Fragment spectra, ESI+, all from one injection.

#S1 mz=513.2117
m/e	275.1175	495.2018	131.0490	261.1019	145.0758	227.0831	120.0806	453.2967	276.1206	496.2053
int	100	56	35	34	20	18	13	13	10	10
annotation	C18H15N2O+	C29H27N4O4+ (loss of H2O)	C9H7O+	C17H13N2O+	C9H9N2+	-	C8H10N+	-	-	-
ID: C29H29N4O5+; most likely C29H28N4O5 as [M+H]+. No structure assigned. Likely class: Carboxylic acids and derivatives. (p = 0.97). Observed at 6.6 min.

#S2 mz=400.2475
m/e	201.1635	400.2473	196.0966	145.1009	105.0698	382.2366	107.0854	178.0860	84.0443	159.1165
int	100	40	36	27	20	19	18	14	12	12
annotation	C15H21+ (loss of C9H13NO4)	C24H34NO4+ (precursor)	C10H14NO3+	C11H13+	C8H9+	C24H32NO3+ (loss of H2O)	C8H11+	C10H12NO2+	C4H6NO+	C12H15+
ID: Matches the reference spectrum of Altersetin. Formula C24H33NO4, ion [M+H]+, structure CC=CC=CC1C=CC2CC(C)CCC2C1(C)C(O)=C1C(=O)C(C(C)O)N=C1O. Ambiguous: CC=CC=CC1C=CC2CC(C)CCC2C1(C)C(=O)c1c(O)[nH]c(C(C)O)c1O fits too. Class: Organoheterocyclic compounds > Pyrrolines. Observed at 6.8 min.

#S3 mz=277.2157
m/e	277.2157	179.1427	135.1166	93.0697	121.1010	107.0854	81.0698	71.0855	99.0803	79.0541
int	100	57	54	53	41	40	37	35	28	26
annotation	C18H29O2+ (precursor)	C12H19O+ (loss of C6H10O)	C10H15+ (loss of C8H14O2)	C7H9+ (loss of C11H20O2)	C9H13+ (loss of C9H16O2)	C8H11+ (loss of C10H18O2)	C6H9+ (loss of C12H20O2)	C5H11+	C6H11O+ (loss of C12H18O)	C6H7+ (loss of C12H22O2)
ID: The ion is C18H29O2+. (p = 1.00). Observed at 6.7 min.

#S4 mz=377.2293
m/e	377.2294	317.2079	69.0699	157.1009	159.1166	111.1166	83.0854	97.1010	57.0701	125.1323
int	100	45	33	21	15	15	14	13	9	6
annotation	C20H34NaO5+ (precursor)	C18H30NaO3+ (loss of C2H4O2)	C5H9+	C12H13+	C12H15+	C8H15+	C6H11+	C7H13+	C4H9+	C9H17+
ID: C20H34NaO5+; most likely C20H34O5 as [M+Na]+. No structure assigned. (p = 0.93). Observed at 6.8 min.

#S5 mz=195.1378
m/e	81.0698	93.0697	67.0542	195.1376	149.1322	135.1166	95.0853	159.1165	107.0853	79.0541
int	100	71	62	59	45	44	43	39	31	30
annotation	C6H9+ (loss of C6H10O2)	C7H9+ (loss of C5H10O2)	C5H7+ (loss of C7H12O2)	C12H19O2+ (precursor)	C11H17+ (loss of CH2O2)	C10H15+ (loss of C2H4O2)	C7H11+ (loss of C5H8O2)	C12H15+ (loss of 2 H2O)	C8H11+ (loss of C4H8O2)	C6H7+ (loss of C6H12O2)
ID: The ion is C12H19O2+. (p = 1.00). Observed at 6.6 min.

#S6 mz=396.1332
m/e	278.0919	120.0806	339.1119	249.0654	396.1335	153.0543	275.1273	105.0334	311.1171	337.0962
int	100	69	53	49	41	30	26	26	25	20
annotation	C16H12N3O2+ (loss of C8H6O)	C8H10N+	C22H15N2O2+ (loss of C2H3NO)	C15H9N2O2+ (loss of C9H9NO)	C24H18N3O3+ (precursor)	-	-	C7H5O+	C21H15N2O+ (loss of C3H3NO2)	C22H13N2O2+ (loss of C2H5NO)
ID: C24H17N3O3, [M+H]+: 6'-methyl-3-phenylspiro[oxirane-2,7'-quinazolino[3,2-a][1,4]benzodiazepine]-5',13'-dione or an isomer (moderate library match). CN1C(=O)c2ccccc2-n2c(nc3ccccc3c2=O)C12OC2c1ccccc1. Belongs to Organoheterocyclic compounds / Pyrimidodiazepines. Observed at 6.5 min.

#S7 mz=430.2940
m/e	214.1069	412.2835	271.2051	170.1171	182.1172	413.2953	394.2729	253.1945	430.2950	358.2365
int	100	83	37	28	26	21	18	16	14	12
annotation	C10H16NO4+	C26H38NO3+ (loss of H2O)	-	C9H16NO2+	C10H16NO2+	-	C26H36NO2+ (loss of 2 H2O)	-	C26H40NO4+ (precursor)	C22H32NO3+ (loss of C4H8O)
ID: Level 3: C26H39NO4 | [M+H]+ | CCC(C)c1c(O)c(C(=O)C2C3C(C)CC(C)CC3C=CC2C2(C)OC2C)c(O)n1C or isomer. Observed at 6.7 min.

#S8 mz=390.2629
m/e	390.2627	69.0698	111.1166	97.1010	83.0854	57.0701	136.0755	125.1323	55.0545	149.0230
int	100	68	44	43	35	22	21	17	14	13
annotation	C23H36NO4+ (precursor)	C5H9+	C8H15+	C7H13+	C6H11+	C4H9+	C8H10NO+	C9H17+	C4H7+	C8H5O3+
ID: The ion is C23H36NO4+. (p = 1.00). Observed at 6.7 min.

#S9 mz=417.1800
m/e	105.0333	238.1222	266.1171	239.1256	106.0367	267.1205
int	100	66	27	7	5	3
annotation	C7H5O+	C16H16NO+ (loss of C9H9NO3)	C17H16NO2+ (loss of C8H9NO2)	-	-	-
ID: C25H25N2O4+; most likely C25H24N2O4 as [M+H]+. No structure assigned. (p = 0.97). Observed at 6.6 min.

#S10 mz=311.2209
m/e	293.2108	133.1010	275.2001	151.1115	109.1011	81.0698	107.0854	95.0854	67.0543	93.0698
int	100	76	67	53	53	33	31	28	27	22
annotation	C18H29O3+ (loss of H2O)	C10H13+ (loss of C8H18O4)	C18H27O2+ (loss of 2 H2O)	C10H15O+ (loss of C8H16O3)	C8H13+	C6H9+	C8H11+	C7H11+	C5H7+	C7H9+
ID: The ion is C18H31O4+. (p = 0.99). Observed at 6.6 min.

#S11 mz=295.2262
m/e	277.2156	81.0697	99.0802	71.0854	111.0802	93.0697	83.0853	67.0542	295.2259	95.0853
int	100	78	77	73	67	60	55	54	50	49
annotation	C18H29O2+ (loss of H2O)	C6H9+	C6H11O+ (loss of C12H20O2)	C5H11+	C7H11O+ (loss of C11H20O2)	C7H9+	C6H11+	C5H7+	C18H31O3+ (precursor)	C7H11+
ID: The ion is C18H31O3+. Likely class: Fatty Acyls. (p = 1.00). Observed at 6.6 min.

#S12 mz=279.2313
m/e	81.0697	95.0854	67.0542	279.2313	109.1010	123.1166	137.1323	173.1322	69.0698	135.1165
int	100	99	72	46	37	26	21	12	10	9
annotation	C6H9+ (loss of C12H22O2)	C7H11+ (loss of C11H20O2)	C5H7+	C18H31O2+ (precursor)	C8H13+ (loss of C10H18O2)	C9H15+ (loss of C9H16O2)	C10H17+ (loss of C8H14O2)	-	C5H9+	C10H15+ (loss of C8H16O2)
ID: The ion is C18H31O2+. Likely class: Fatty Acyls. (p = 1.00). Observed at 6.6 min.

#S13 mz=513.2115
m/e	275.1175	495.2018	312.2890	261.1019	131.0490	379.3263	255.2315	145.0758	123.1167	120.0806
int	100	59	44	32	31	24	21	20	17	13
annotation	C18H15N2O+	C29H27N4O4+ (loss of H2O)	-	C17H13N2O+	C9H7O+	-	-	C9H9N2+	C9H15+	C8H10N+
ID: C29H29N4O5+; most likely C29H28N4O5 as [M+H]+. No structure assigned. Likely class: Carboxylic acids and derivatives. (p = 0.94). Observed at 6.8 min.

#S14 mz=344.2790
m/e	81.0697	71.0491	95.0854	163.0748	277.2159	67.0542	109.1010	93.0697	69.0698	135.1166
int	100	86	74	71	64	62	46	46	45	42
annotation	C6H9+	C4H7O+	C7H11+	C10H11O2+ (loss of C9H27NO2)	C18H29O2+ (loss of CH9NO2)	C5H7+	C8H13+	C7H9+	C5H9+	C10H15+
ID: The ion is C19H38NO4+. (p = 1.00). Observed at 6.7 min.

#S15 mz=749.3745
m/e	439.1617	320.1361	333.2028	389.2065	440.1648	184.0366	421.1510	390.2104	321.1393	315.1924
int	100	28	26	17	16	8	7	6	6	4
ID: Unknown. Observed at 6.6 min.

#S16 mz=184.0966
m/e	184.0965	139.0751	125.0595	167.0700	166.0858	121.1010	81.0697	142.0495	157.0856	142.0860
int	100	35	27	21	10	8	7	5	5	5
annotation	C9H14NO3+ (precursor)	C8H11O2+ (loss of CH3NO)	C7H9O2+ (loss of C2H5NO)	C9H11O3+ (loss of NH3)	C9H12NO2+ (loss of H2O)	-	C6H9+ (loss of C3H5NO3)	C6H8NO3+ (loss of C3H6)	C8H13O3+ (loss of HCN)	C7H12NO2+ (loss of C2H2O)
ID: C9H14NO3+; most likely C9H13NO3 as [M+H]+. No structure assigned. (p = 0.93). Observed at 6.6 min.
Chance of each structure for C9H13NO3 [M+H]+: 3-Aipta, CC(=O)C1=C(O)C(C(C)C)NC1=O 20% | something else 80%

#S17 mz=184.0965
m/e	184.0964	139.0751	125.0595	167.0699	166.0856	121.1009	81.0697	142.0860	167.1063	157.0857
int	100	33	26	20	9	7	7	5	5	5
annotation	C9H14NO3+ (precursor)	C8H11O2+ (loss of CH3NO)	C7H9O2+ (loss of C2H5NO)	C9H11O3+ (loss of NH3)	C9H12NO2+ (loss of H2O)	-	C6H9+ (loss of C3H5NO3)	C7H12NO2+ (loss of C2H2O)	-	C8H13O3+ (loss of HCN)
ID: The ion is C9H14NO3+. (p = 1.00). Observed at 6.8 min.

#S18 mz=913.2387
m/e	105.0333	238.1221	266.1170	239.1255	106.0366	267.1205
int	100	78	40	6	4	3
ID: Not annotated. Observed at 6.6 min.

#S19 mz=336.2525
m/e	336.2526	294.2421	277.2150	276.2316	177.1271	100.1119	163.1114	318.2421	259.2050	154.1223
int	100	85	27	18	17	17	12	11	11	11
annotation	C20H34NO3+ (precursor)	C18H32NO2+ (loss of C2H2O)	C18H29O2+ (loss of C2H5NO)	C18H30NO+ (loss of C2H4O2)	C12H17O+ (loss of C8H17NO2)	C6H14N+	C11H15O+ (loss of C9H19NO2)	C20H32NO2+ (loss of H2O)	C18H27O+ (loss of C2H7NO2)	C9H16NO+ (loss of C11H18O2)
ID: The ion is C20H34NO3+. (p = 0.99). Observed at 6.6 min.

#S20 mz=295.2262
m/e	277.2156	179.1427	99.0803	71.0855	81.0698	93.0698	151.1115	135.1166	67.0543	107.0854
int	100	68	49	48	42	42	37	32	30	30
annotation	C18H29O2+ (loss of H2O)	C12H19O+ (loss of C6H12O2)	C6H11O+ (loss of C12H20O2)	C5H11+	C6H9+	C7H9+	C10H15O+ (loss of C8H16O2)	C10H15+ (loss of C8H16O3)	C5H7+	C8H11+ (loss of C10H20O3)
ID: The ion is C18H31O3+. (p = 1.00). Observed at 6.8 min.

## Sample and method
Species named by the depositors: Alternaria
Instrument: Q Exactive
Preparation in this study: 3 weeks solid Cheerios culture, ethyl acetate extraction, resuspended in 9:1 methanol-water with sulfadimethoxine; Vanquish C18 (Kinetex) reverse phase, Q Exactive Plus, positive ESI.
Extract: ethyl acetate
Method: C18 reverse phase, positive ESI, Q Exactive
Time: 3 weeks
Material: fungal culture extract
Title: Chemical and Genetic Fungal Diversity
